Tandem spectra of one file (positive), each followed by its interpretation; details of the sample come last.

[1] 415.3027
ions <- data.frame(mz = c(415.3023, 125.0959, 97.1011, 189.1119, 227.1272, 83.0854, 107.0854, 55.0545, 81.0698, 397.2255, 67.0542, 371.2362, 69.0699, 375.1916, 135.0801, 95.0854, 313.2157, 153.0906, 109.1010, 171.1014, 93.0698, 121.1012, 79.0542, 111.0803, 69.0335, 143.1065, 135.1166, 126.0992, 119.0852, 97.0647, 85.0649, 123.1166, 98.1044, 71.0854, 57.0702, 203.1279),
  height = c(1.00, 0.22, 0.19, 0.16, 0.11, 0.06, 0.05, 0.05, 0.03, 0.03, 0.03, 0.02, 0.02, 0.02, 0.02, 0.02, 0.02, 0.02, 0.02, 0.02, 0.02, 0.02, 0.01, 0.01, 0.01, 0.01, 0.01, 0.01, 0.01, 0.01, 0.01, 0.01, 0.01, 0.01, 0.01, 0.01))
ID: C21H44NaO6+; most likely C21H44O6 as [M+Na]+. No structure assigned. Likely class: Organooxygen compounds. This ion alone may not settle the call. Estimated probability 0.92. Elutes at 418 s.
Peak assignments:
  415.3023 precursor
  189.1119 C9H17O4+
  171.1014 C9H15O3+
  153.0906 C9H13O2+
  143.1065 C8H15O2+
  135.1166 C10H15+
  135.0801 C9H11O+
  125.0959 C8H13O+
  123.1166 C9H15+
  121.1012 C9H13+
  119.0852 C9H11+
  111.0803 C7H11O+
  109.1010 C8H13+
  107.0854 C8H11+
  97.1011 C7H13+
  97.0647 C6H9O+
  95.0854 C7H11+
  93.0698 C7H9+
  85.0649 C5H9O+
  83.0854 C6H11+
  81.0698 C6H9+
  79.0542 C6H7+
  71.0854 C5H11+
  69.0699 C5H9+
  69.0335 C4H5O+
  67.0542 C5H7+
  57.0702 C4H9+
  55.0545 C4H7+

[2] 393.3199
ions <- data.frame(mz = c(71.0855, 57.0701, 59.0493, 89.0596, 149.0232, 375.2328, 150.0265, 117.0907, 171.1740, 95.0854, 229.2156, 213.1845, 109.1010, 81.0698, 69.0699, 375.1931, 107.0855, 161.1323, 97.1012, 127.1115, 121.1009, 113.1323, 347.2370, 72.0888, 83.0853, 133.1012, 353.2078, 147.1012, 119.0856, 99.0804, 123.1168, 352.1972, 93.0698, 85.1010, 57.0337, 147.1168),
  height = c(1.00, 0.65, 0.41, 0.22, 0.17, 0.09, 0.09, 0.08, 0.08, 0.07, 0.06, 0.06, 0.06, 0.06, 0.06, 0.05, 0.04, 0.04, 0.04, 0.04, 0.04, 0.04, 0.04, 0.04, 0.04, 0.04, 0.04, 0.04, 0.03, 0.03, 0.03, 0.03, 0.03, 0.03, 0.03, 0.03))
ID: C21H45O6+; most likely C21H44O6 as [M+H]+. No structure assigned. Likely class: Organooxygen compounds. Estimated probability 0.92. Elutes at 409 s.
Peak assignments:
  229.2156 C14H29O2+ (C7H16O4 lost)
  213.1845 C13H25O2+ (C8H20O4 lost)
  171.1740 C11H23O+
  161.1323 C12H17+
  127.1115 C8H15O+
  121.1009 C9H13+
  117.0907 C6H13O2+
  113.1323 C8H17+
  109.1010 C8H13+
  107.0855 C8H11+
  97.1012 C7H13+
  95.0854 C7H11+
  81.0698 C6H9+
  71.0855 C5H11+
  69.0699 C5H9+
  59.0493 C3H7O+
  57.0701 C4H9+
Candidates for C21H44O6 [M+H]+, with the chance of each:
  CCCCCCCCOCC(C)OCC(C)OCC(C)OCCOCCO (in silico), p=0.15
  CCCCC(CC)COCC(C)OCC(C)OCC(C)OCCOCCO (in silico), p=0.05
  other, p=0.80

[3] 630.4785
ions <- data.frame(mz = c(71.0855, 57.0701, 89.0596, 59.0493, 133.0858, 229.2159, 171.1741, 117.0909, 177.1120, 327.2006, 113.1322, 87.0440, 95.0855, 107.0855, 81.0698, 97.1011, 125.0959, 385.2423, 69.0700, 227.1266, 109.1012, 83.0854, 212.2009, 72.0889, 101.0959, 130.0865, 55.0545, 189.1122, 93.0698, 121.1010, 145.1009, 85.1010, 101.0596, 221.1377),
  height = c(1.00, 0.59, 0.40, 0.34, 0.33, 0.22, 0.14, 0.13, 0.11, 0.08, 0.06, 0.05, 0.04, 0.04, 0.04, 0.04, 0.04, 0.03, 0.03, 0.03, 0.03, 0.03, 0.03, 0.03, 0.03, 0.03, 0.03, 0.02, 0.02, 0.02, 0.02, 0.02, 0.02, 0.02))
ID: C31H68NO11+; most likely C31H64O11 as [M+NH4]+. No structure assigned. Likely class: Organooxygen compounds. Estimated probability 0.96. Elutes at 406 s.
Peak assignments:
  327.2006 C14H31O8+
  229.2159 C14H29O2+
  177.1120 C8H17O4+
  171.1741 C11H23O+
  133.0858 C6H13O3+
  117.0909 C6H13O2+
  113.1322 C8H17+
  107.0855 C8H11+
  95.0855 C7H11+
  89.0596 C4H9O2+
  87.0440 C4H7O2+
  71.0855 C5H11+
  59.0493 C3H7O+
  57.0701 C4H9+
Candidates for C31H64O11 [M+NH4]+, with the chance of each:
  CCCCCCCCOCC(C)OCC(C)OCC(C)OCCOCCOCCOCCOCCOCCOCCO (in silico), p=0.15
  CCCCCCCCCCCOCCOCCOCCOCCOCCOCCOCCOCCOCCOCCO, p=0.03
  other, p=0.82

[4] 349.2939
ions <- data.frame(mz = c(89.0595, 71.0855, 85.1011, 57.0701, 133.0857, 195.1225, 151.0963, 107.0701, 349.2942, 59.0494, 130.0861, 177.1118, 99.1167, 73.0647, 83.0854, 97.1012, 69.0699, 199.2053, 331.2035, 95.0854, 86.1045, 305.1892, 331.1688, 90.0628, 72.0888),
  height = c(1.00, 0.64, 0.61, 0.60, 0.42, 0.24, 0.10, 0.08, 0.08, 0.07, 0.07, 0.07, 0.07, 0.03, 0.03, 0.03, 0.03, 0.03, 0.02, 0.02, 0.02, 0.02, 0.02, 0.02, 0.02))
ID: The ion is C19H41O5+. Likely class: Organooxygen compounds. Estimated probability 1.00. Elutes at 415 s.
Peak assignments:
  349.2942 precursor
  195.1225 C8H19O5+ (C11H22 lost)
  151.0963 C6H15O4+ (C13H26O lost)
  107.0701 C4H11O3+
  99.1167 C7H15+
  85.1011 C6H13+
  71.0855 C5H11+
  59.0494 C3H7O+
  57.0701 C4H9+

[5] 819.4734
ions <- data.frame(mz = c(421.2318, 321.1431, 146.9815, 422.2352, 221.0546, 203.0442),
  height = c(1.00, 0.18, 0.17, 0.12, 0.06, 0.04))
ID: The ion is C36H78NaO14P2+. Likely class: Organic phosphoric acids and derivatives. Estimated probability 0.99. Elutes at 405 s.
Peak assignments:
  421.2318 C18H39NaO7P+
  321.1431 C12H27NaO6P+
  221.0546 C6H15NaO5P+

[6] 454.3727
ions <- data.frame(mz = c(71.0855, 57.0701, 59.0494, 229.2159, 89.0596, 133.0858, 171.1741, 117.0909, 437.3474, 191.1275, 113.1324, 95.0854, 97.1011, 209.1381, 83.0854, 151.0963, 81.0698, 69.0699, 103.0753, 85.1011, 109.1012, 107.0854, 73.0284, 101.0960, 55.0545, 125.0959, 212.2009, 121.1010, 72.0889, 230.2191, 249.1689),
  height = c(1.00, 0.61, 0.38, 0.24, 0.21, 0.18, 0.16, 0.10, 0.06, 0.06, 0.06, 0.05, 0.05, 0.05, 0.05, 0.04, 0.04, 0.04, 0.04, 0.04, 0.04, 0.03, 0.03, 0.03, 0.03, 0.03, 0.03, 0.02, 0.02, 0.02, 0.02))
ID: C23H52NO7+; most likely C23H48O7 as [M+NH4]+. No structure assigned. Likely class: Organooxygen compounds. Estimated probability 0.99. Elutes at 407 s.
Peak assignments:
  437.3474 C23H49O7+ (NH3 lost)
  229.2159 C14H29O2+
  209.1381 C9H21O5+
  191.1275 C9H19O4+
  171.1741 C11H23O+
  151.0963 C6H15O4+
  133.0858 C6H13O3+
  117.0909 C6H13O2+
  113.1324 C8H17+
  97.1011 C7H13+
  95.0854 C7H11+
  89.0596 C4H9O2+
  83.0854 C6H11+
  81.0698 C6H9+
  71.0855 C5H11+
  59.0494 C3H7O+
  57.0701 C4H9+
Candidates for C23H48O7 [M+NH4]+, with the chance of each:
  CCCCCCCCOCC(C)OCC(C)OCC(C)OCCOCCOCCO (in silico), p=0.18
  other, p=0.82

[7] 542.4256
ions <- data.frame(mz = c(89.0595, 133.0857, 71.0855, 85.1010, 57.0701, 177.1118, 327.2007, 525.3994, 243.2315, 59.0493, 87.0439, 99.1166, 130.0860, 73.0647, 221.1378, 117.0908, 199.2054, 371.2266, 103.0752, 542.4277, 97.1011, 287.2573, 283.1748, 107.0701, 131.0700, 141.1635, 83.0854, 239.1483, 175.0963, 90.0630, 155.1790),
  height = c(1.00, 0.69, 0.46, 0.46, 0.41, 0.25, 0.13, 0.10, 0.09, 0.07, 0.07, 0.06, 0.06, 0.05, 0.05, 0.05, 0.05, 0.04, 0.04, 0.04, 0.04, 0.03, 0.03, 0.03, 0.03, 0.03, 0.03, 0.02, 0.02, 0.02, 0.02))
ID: The ion is C27H60NO9+. Likely class: Organooxygen compounds. Estimated probability 1.00. Elutes at 413 s.
Peak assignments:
  542.4277 precursor
  525.3994 C27H57O9+ (NH3 lost)
  371.2266 C16H35O9+ (C11H25N lost)
  327.2007 C14H31O8+
  243.2315 C15H31O2+
  221.1378 C10H21O5+
  199.2054 C13H27O+
  177.1118 C8H17O4+
  133.0857 C6H13O3+
  117.0908 C6H13O2+
  99.1166 C7H15+
  89.0595 C4H9O2+
  87.0439 C4H7O2+
  85.1010 C6H13+
  73.0647 C4H9O+
  71.0855 C5H11+
  59.0493 C3H7O+
  57.0701 C4H9+

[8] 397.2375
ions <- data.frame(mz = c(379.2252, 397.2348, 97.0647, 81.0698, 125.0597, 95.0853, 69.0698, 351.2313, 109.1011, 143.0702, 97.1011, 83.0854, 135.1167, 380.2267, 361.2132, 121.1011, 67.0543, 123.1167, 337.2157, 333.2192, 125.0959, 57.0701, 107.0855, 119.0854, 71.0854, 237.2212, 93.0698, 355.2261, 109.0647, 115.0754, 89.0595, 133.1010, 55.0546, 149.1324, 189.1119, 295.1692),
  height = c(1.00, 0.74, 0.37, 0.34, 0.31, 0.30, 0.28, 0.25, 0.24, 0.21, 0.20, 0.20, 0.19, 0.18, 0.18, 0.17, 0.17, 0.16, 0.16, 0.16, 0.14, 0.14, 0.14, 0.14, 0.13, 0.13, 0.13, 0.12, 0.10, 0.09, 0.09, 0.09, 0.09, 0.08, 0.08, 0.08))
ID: Ion formula probably C25H33O4+. Estimated probability 0.88. Elutes at 399 s.
Peak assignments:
  397.2348 precursor
  379.2252 C25H31O3+ (H2O lost)
  355.2261 C23H31O3+ (C2H2O lost)
  351.2313 C24H31O2+ (CH2O2 lost)
  337.2157 C23H29O2+ (C2H4O2 lost)
  295.1692 C20H23O2+ (C5H10O2 lost)
  189.1119 C9H17O4+
  149.1324 C11H17+
  143.0702 C7H11O3+
  135.1167 C10H15+
  133.1010 C10H13+
  125.0959 C8H13O+
  125.0597 C7H9O2+
  123.1167 C9H15+
  121.1011 C9H13+
  119.0854 C9H11+
  115.0754 C6H11O2+
  109.1011 C8H13+
  109.0647 C7H9O+
  107.0855 C8H11+
  97.1011 C7H13+
  97.0647 C6H9O+
  95.0853 C7H11+
  93.0698 C7H9+
  83.0854 C6H11+
  81.0698 C6H9+
  71.0854 C5H11+
  69.0698 C5H9+
  67.0543 C5H7+
  57.0701 C4H9+
  55.0546 C4H7+

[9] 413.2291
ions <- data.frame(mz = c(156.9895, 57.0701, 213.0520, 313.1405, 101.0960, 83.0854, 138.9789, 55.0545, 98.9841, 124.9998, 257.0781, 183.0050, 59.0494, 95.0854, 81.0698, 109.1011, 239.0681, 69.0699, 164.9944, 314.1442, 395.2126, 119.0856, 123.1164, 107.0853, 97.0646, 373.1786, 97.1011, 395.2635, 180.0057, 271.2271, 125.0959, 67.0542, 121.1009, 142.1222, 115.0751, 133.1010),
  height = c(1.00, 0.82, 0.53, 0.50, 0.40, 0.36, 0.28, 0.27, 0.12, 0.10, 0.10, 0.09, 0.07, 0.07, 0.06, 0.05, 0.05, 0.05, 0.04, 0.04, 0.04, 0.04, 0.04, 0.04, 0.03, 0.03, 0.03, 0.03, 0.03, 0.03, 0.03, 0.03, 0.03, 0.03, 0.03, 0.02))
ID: C18H38O8P+; most likely C18H37O8P as [M+H]+. No structure assigned. Estimated probability 0.91. Elutes at 404 s.
Peak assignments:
  313.1405 C12H26O7P+ (C6H12O lost)
  257.0781 C8H18O7P+ (C10H20O lost)
  239.0681 C8H16O6P+ (C10H22O2 lost)
  213.0520 C6H14O6P+
  183.0050 C4H8O6P+
  164.9944 C4H6O5P+
  156.9895 C2H6O6P+
  138.9789 C2H4O5P+
  124.9998 C2H6O4P+
  109.1011 C8H13+
  101.0960 C6H13O+
  98.9841 H4O4P+
  95.0854 C7H11+
  83.0854 C6H11+
  81.0698 C6H9+
  69.0699 C5H9+
  59.0494 C3H7O+
  57.0701 C4H9+
  55.0545 C4H7+
Candidates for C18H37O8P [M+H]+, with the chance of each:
  CCCCOCCOP(=O)(OCCOCCCC)OCC(=O)OCCCC (in silico), p=0.17
  other, p=0.83

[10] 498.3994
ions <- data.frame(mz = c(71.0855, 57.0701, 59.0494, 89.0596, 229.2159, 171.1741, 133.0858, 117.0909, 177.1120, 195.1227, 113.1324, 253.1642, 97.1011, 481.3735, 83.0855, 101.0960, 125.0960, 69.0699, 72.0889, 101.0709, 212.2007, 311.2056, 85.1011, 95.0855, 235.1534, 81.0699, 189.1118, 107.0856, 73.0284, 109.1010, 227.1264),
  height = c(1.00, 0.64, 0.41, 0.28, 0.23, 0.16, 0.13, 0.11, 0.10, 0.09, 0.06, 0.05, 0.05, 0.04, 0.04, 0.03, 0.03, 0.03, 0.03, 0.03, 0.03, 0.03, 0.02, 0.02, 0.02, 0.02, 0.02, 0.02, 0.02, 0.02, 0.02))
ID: C25H56NO8+; most likely C25H52O8 as [M+NH4]+. No structure assigned. Likely class: Organooxygen compounds. Estimated probability 0.98. Elutes at 406 s.
Peak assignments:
  481.3735 C25H53O8+ (NH3 lost)
  253.1642 C11H25O6+
  229.2159 C14H29O2+
  195.1227 C8H19O5+
  177.1120 C8H17O4+
  171.1741 C11H23O+
  133.0858 C6H13O3+
  117.0909 C6H13O2+
  113.1324 C8H17+
  97.1011 C7H13+
  89.0596 C4H9O2+
  71.0855 C5H11+
  59.0494 C3H7O+
  57.0701 C4H9+
Candidates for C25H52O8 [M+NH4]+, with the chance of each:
  CCCCCCCCOCC(C)OCC(C)OCC(C)OCCOCCOCCOCCO (in silico), p=0.11
  CCCCC(CC)COCC(C)OCC(C)OCC(C)OCCOCCOCCOCCO (in silico), p=0.03
  other, p=0.86

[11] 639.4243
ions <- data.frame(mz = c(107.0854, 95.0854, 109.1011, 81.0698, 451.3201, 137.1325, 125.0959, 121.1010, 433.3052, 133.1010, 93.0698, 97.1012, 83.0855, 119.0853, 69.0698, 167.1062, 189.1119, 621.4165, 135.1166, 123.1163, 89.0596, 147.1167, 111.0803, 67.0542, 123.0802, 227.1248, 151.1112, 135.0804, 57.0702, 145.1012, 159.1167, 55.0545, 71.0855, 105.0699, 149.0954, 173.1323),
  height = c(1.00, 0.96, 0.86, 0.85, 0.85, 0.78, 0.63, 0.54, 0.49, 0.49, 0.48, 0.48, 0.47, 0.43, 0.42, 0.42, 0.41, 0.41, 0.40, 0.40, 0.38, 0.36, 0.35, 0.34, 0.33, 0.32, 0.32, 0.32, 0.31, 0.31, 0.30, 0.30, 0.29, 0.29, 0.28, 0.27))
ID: Best formula C39H58O7 as [M+H]+; not identified further. Elutes at 404 s.
Peak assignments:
  451.3201 C30H43O3+ (C9H16O4 lost)
  189.1119 C9H17O4+
  173.1323 C13H17+
  167.1062 C10H15O2+
  159.1167 C12H15+
  151.1112 C10H15O+
  149.0954 C10H13O+
  147.1167 C11H15+
  145.1012 C11H13+
  137.1325 C10H17+
  135.1166 C10H15+
  135.0804 C9H11O+
  133.1010 C10H13+
  125.0959 C8H13O+
  123.1163 C9H15+
  123.0802 C8H11O+
  121.1010 C9H13+
  119.0853 C9H11+
  111.0803 C7H11O+
  109.1011 C8H13+
  107.0854 C8H11+
  105.0699 C8H9+
  97.1012 C7H13+
  95.0854 C7H11+
  93.0698 C7H9+
  83.0855 C6H11+
  81.0698 C6H9+
  71.0855 C5H11+
  69.0698 C5H9+
  67.0542 C5H7+
  57.0702 C4H9+
  55.0545 C4H7+

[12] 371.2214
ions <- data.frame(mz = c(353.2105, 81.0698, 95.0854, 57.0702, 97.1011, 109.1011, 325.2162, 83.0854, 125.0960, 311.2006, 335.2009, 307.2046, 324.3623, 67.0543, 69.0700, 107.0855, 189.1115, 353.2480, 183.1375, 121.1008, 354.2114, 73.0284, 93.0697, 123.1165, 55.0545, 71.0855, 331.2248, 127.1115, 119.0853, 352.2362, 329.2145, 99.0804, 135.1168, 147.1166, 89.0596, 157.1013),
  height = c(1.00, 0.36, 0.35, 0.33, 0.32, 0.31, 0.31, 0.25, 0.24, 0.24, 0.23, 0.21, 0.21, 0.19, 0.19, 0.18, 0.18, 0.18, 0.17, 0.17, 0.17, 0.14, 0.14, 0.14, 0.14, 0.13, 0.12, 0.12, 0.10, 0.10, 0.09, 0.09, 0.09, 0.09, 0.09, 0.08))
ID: The ion is C23H31O4+. Estimated probability 0.95. Elutes at 397 s.
Peak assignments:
  353.2105 C23H29O3+ (H2O lost)
  335.2009 C23H27O2+ (2 H2O lost)
  325.2162 C22H29O2+ (CH2O2 lost)
  311.2006 C21H27O2+ (C2H4O2 lost)
  307.2046 C22H27O+ (CH2O2 + H2O lost)
  189.1115 C9H17O4+ (C14H14 lost)
  183.1375 C11H19O2+ (C12H12O2 lost)
  157.1013 C12H13+
  147.1166 C11H15+
  135.1168 C10H15+
  127.1115 C8H15O+
  125.0960 C8H13O+
  123.1165 C9H15+
  121.1008 C9H13+
  119.0853 C9H11+
  109.1011 C8H13+
  107.0855 C8H11+
  99.0804 C6H11O+
  97.1011 C7H13+
  95.0854 C7H11+
  93.0697 C7H9+
  83.0854 C6H11+
  81.0698 C6H9+
  73.0284 C3H5O2+
  71.0855 C5H11+
  69.0700 C5H9+
  67.0543 C5H7+
  57.0702 C4H9+
  55.0545 C4H7+

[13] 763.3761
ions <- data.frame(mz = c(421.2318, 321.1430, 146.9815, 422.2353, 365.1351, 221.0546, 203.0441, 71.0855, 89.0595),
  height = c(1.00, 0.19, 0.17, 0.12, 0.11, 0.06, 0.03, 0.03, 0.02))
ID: Unknown. Elutes at 406 s.

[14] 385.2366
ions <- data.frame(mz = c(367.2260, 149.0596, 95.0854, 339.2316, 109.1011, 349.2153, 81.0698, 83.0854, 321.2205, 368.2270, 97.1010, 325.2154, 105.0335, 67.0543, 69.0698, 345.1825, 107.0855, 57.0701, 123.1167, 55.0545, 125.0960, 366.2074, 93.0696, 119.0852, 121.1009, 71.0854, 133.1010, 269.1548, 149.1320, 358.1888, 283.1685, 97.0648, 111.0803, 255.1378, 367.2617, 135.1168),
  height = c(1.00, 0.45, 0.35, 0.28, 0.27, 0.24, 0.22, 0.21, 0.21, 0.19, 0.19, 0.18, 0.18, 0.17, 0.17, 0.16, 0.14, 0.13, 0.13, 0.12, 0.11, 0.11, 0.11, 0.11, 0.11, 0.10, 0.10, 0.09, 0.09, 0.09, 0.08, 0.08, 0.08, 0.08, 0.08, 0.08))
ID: The ion is C24H33O4+. Estimated probability 1.00. Elutes at 398 s.
Peak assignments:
  367.2260 C24H31O3+ (H2O lost)
  349.2153 C24H29O2+ (2 H2O lost)
  339.2316 C23H31O2+ (CH2O2 lost)
  325.2154 C22H29O2+ (C2H4O2 lost)
  321.2205 C23H29O+ (CH2O2 + H2O lost)
  283.1685 C19H23O2+ (C5H10O2 lost)
  255.1378 C17H19O2+ (C7H14O2 lost)
  149.1320 C11H17+
  149.0596 C9H9O2+
  135.1168 C10H15+
  133.1010 C10H13+
  125.0960 C8H13O+
  123.1167 C9H15+
  121.1009 C9H13+
  119.0852 C9H11+
  111.0803 C7H11O+
  109.1011 C8H13+
  107.0855 C8H11+
  105.0335 C7H5O+
  97.1010 C7H13+
  97.0648 C6H9O+
  95.0854 C7H11+
  93.0696 C7H9+
  83.0854 C6H11+
  81.0698 C6H9+
  71.0854 C5H11+
  69.0698 C5H9+
  67.0543 C5H7+
  57.0701 C4H9+
  55.0545 C4H7+

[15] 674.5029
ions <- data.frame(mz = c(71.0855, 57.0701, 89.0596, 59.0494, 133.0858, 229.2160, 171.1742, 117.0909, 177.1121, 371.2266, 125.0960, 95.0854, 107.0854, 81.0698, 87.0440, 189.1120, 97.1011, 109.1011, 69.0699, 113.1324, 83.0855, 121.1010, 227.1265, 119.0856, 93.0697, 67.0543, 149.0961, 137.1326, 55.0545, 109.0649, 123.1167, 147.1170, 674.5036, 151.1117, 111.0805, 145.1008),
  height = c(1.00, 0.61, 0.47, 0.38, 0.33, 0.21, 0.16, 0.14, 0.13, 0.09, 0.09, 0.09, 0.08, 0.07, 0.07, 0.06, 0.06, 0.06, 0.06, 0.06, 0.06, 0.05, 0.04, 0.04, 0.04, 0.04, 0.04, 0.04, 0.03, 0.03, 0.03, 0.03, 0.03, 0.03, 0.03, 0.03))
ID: C33H72NO12+; most likely C33H68O12 as [M+NH4]+. No structure assigned. Likely class: Organooxygen compounds. Estimated probability 0.95. Elutes at 406 s.
Peak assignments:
  674.5036 precursor
  371.2266 C16H35O9+
  229.2160 C14H29O2+
  227.1265 C12H19O4+
  189.1120 C9H17O4+
  177.1121 C8H17O4+
  171.1742 C11H23O+
  133.0858 C6H13O3+
  125.0960 C8H13O+
  121.1010 C9H13+
  119.0856 C9H11+
  117.0909 C6H13O2+
  113.1324 C8H17+
  109.1011 C8H13+
  107.0854 C8H11+
  97.1011 C7H13+
  95.0854 C7H11+
  89.0596 C4H9O2+
  87.0440 C4H7O2+
  83.0855 C6H11+
  81.0698 C6H9+
  71.0855 C5H11+
  69.0699 C5H9+
  59.0494 C3H7O+
  57.0701 C4H9+
Candidates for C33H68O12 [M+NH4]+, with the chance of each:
  CCCCCCCCOCC(C)OCC(C)OCC(C)OCCOCCOCCOCCOCCOCCOCCOCCO (in silico), p=0.21
  CCCCCCCCCCCOCCOCCOCCOCCOCCOCCOCCOCCOCCOCCOCCO, p=0.04
  other, p=0.75

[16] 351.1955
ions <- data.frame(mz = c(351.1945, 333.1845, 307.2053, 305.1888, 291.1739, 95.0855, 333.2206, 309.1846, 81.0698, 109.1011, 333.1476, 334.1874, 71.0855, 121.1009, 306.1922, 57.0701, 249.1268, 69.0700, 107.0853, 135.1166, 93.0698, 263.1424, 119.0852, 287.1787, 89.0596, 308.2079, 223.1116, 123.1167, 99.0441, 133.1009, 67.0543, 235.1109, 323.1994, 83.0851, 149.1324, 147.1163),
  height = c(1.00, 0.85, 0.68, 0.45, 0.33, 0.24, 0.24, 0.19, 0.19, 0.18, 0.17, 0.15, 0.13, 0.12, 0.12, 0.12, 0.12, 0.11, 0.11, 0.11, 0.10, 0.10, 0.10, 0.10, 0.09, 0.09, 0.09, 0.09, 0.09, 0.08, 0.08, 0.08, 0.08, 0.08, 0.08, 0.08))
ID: Ion formula probably C23H27O3+. Estimated probability 0.86. Elutes at 399 s.
Peak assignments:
  351.1945 precursor
  333.1845 C23H25O2+ (H2O lost)
  323.1994 C22H27O2+ (CO lost)
  309.1846 C21H25O2+ (C2H2O lost)
  307.2053 C22H27O+ (CO2 lost)
  305.1888 C22H25O+ (CH2O2 lost)
  291.1739 C21H23O+ (C2H4O2 lost)
  287.1787 C22H23+ (CH2O2 + H2O lost)
  263.1424 C19H19O+ (C4H8O2 lost)
  249.1268 C18H17O+ (C5H10O2 lost)
  235.1109 C17H15O+ (C6H12O2 lost)
  223.1116 C16H15O+ (C7H12O2 lost)
  149.1324 C11H17+
  147.1163 C11H15+
  135.1166 C10H15+
  133.1009 C10H13+
  123.1167 C9H15+
  121.1009 C9H13+
  119.0852 C9H11+
  109.1011 C8H13+
  107.0853 C8H11+
  99.0441 C5H7O2+
  95.0855 C7H11+
  93.0698 C7H9+
  83.0851 C6H11+
  81.0698 C6H9+
  71.0855 C5H11+
  69.0700 C5H9+
  67.0543 C5H7+
  57.0701 C4H9+

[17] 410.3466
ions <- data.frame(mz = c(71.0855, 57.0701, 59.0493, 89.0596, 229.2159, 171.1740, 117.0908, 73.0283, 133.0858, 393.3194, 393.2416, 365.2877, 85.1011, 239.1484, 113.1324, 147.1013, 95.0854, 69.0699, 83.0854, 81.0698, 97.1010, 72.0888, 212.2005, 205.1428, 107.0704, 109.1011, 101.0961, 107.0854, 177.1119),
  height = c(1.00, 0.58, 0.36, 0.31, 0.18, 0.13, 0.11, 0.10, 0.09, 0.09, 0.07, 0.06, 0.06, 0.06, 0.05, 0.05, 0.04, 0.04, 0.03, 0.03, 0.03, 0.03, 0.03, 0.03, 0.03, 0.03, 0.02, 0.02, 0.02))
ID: C21H48NO6+; most likely C21H44O6 as [M+NH4]+. No structure assigned. Likely class: Organooxygen compounds. Estimated probability 0.97. Elutes at 408 s.
Peak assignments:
  393.3194 C21H45O6+ (NH3 lost)
  239.1484 C10H23O6+ (C11H25N lost)
  171.1740 C11H23O+
  147.1013 C7H15O3+
  117.0908 C6H13O2+
  113.1324 C8H17+
  85.1011 C6H13+
  73.0283 C3H5O2+
  71.0855 C5H11+
  59.0493 C3H7O+
  57.0701 C4H9+
Candidates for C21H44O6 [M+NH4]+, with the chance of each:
  CCCCCCCCOCC(C)OCC(C)OCC(C)OCCOCCO (in silico), p=0.11
  other, p=0.89

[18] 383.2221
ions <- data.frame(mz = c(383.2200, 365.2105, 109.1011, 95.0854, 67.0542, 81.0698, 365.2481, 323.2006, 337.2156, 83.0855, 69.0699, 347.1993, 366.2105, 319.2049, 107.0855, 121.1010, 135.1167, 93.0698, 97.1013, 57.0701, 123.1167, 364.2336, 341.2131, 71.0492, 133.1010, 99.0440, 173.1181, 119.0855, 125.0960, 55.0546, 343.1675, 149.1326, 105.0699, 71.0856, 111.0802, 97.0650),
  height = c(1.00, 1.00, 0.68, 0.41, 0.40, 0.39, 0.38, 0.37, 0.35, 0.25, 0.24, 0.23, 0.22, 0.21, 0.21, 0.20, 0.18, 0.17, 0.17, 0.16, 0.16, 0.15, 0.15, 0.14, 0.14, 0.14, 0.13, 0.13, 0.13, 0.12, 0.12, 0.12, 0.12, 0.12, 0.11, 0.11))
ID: C24H31O4+ fits the precursor and fragments; [M+H]+ of C24H30O4. Structure not assigned. Elutes at 398 s.
Peak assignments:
  383.2200 precursor
  365.2105 C24H29O3+ (H2O lost)
  347.1993 C24H27O2+ (2 H2O lost)
  337.2156 C23H29O2+ (CH2O2 lost)
  323.2006 C22H27O2+ (C2H4O2 lost)
  319.2049 C23H27O+ (CH2O2 + H2O lost)
  149.1326 C11H17+
  135.1167 C10H15+
  133.1010 C10H13+
  125.0960 C8H13O+
  123.1167 C9H15+
  121.1010 C9H13+
  119.0855 C9H11+
  111.0802 C7H11O+
  109.1011 C8H13+
  107.0855 C8H11+
  105.0699 C8H9+
  99.0440 C5H7O2+
  97.1013 C7H13+
  97.0650 C6H9O+
  95.0854 C7H11+
  93.0698 C7H9+
  83.0855 C6H11+
  81.0698 C6H9+
  71.0856 C5H11+
  71.0492 C4H7O+
  69.0699 C5H9+
  67.0542 C5H7+
  57.0701 C4H9+
  55.0546 C4H7+

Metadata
Source given for the study: built environment
Instrument: Q Exactive
Preparation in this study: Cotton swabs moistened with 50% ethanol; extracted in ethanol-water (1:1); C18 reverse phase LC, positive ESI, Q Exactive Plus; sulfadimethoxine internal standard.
Surface location: elevatorFloor
Setting: teaching building
Material: cloth surface swab
Extract: 50% ethanol
Method: C18 positive ESI Q Exactive Plus
Data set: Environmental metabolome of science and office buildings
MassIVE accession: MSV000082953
